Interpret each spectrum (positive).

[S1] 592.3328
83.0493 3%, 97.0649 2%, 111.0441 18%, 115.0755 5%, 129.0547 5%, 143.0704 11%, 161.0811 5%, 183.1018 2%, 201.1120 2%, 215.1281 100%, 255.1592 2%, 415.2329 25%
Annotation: C28H50NO12+; most likely C28H46O12 as [M+NH4]+. No structure assigned. Estimated probability 0.97. Retention time: 10.1 min.
Assigned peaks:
m/z 415.2329 C21H35O8+
m/z 215.1281 C11H19O4+
m/z 161.0811 C7H13O4+
m/z 143.0704 C7H11O3+
m/z 129.0547 C6H9O3+
m/z 115.0755 C6H11O2+
m/z 111.0441 C6H7O2+

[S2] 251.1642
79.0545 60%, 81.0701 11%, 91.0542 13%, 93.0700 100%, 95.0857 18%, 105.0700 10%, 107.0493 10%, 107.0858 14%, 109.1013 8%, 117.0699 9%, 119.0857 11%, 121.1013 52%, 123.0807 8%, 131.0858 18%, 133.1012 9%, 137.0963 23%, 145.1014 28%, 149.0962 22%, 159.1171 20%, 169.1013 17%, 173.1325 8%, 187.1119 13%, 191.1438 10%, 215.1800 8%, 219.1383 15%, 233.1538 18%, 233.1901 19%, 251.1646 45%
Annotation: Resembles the [M+H]+ spectrum of 8-[3-oxo-2-[(E)-pent-2-enyl]cyclopenten-1-yl]octanoic acid (CCC=CCC1=C(CCCCCCCC(=O)O)CCC1=O, m/z 293.2111); the precursor differs by -C3H6. 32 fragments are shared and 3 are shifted. Formula C15H22O3, [M+H]+. The scaffold is a hypothesis. Retention time: 9.9 min.
Assigned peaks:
m/z 251.1646 C15H23O3+ precursor
m/z 233.1538 C15H21O2+ (H2O lost)
m/z 219.1383 C14H19O2+ (CH4O lost)
m/z 191.1438 C13H19O+ (C2H4O2 lost)
m/z 173.1325 C13H17+ (C2H6O3 lost)
m/z 159.1171 C12H15+ (C3H8O3 lost)
m/z 149.0962 C10H13O+
m/z 145.1014 C11H13+
m/z 137.0963 C9H13O+
m/z 133.1012 C10H13+
m/z 131.0858 C10H11+
m/z 123.0807 C8H11O+
m/z 121.1013 C9H13+
m/z 119.0857 C9H11+
m/z 117.0699 C9H9+
m/z 109.1013 C8H13+
m/z 107.0858 C8H11+
m/z 107.0493 C7H7O+
m/z 105.0700 C8H9+
m/z 95.0857 C7H11+
m/z 93.0700 C7H9+
m/z 91.0542 C7H7+
m/z 81.0701 C6H9+
m/z 79.0545 C6H7+

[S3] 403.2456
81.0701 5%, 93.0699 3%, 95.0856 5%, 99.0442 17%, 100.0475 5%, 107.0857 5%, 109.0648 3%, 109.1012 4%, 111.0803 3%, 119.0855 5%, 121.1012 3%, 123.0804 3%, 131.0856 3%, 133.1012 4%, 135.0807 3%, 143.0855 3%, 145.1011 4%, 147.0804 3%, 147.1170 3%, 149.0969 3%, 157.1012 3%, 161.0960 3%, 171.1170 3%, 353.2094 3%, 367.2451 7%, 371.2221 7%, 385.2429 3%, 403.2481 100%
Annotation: Composition C22H36NaO5+; not identified further. This ion alone may not settle the call. Estimated probability 0.97. Retention time: 9.7 min.
Assigned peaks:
m/z 403.2481 C22H36NaO5+ precursor
m/z 171.1170 C13H15+
m/z 161.0960 C11H13O+
m/z 157.1012 C12H13+
m/z 149.0969 C10H13O+
m/z 147.1170 C11H15+
m/z 147.0804 C10H11O+
m/z 145.1011 C11H13+
m/z 143.0855 C11H11+
m/z 135.0807 C9H11O+
m/z 133.1012 C10H13+
m/z 131.0856 C10H11+
m/z 123.0804 C8H11O+
m/z 121.1012 C9H13+
m/z 119.0855 C9H11+
m/z 111.0803 C7H11O+
m/z 109.1012 C8H13+
m/z 109.0648 C7H9O+
m/z 107.0857 C8H11+
m/z 99.0442 C5H7O2+
m/z 95.0856 C7H11+
m/z 93.0699 C7H9+
m/z 81.0701 C6H9+

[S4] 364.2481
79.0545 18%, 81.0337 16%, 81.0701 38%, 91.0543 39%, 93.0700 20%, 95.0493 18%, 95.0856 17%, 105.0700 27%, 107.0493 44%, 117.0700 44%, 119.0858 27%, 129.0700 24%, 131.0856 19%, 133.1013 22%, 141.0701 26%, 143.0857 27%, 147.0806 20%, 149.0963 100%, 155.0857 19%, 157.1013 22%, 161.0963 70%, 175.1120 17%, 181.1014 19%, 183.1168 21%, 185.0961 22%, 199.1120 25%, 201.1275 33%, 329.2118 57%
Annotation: Composition C21H34NO4+; not identified further. Estimated probability 1.00. Retention time: 10.4 min.
Assigned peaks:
m/z 329.2118 C21H29O3+ (H2O + NH3 lost)
m/z 201.1275 C14H17O+
m/z 199.1120 C14H15O+
m/z 185.0961 C13H13O+
m/z 183.1168 C14H15+
m/z 181.1014 C14H13+
m/z 175.1120 C12H15O+
m/z 161.0963 C11H13O+
m/z 157.1013 C12H13+
m/z 155.0857 C12H11+
m/z 149.0963 C10H13O+
m/z 147.0806 C10H11O+
m/z 143.0857 C11H11+
m/z 141.0701 C11H9+
m/z 133.1013 C10H13+
m/z 131.0856 C10H11+
m/z 129.0700 C10H9+
m/z 119.0858 C9H11+
m/z 117.0700 C9H9+
m/z 107.0493 C7H7O+
m/z 105.0700 C8H9+
m/z 95.0856 C7H11+
m/z 95.0493 C6H7O+
m/z 93.0700 C7H9+
m/z 91.0543 C7H7+
m/z 81.0701 C6H9+
m/z 81.0337 C5H5O+
m/z 79.0545 C6H7+

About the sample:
Source given for the study: Ocean Environmental Samples
Acquired on: Q Exactive
Method: Q Exactive
Data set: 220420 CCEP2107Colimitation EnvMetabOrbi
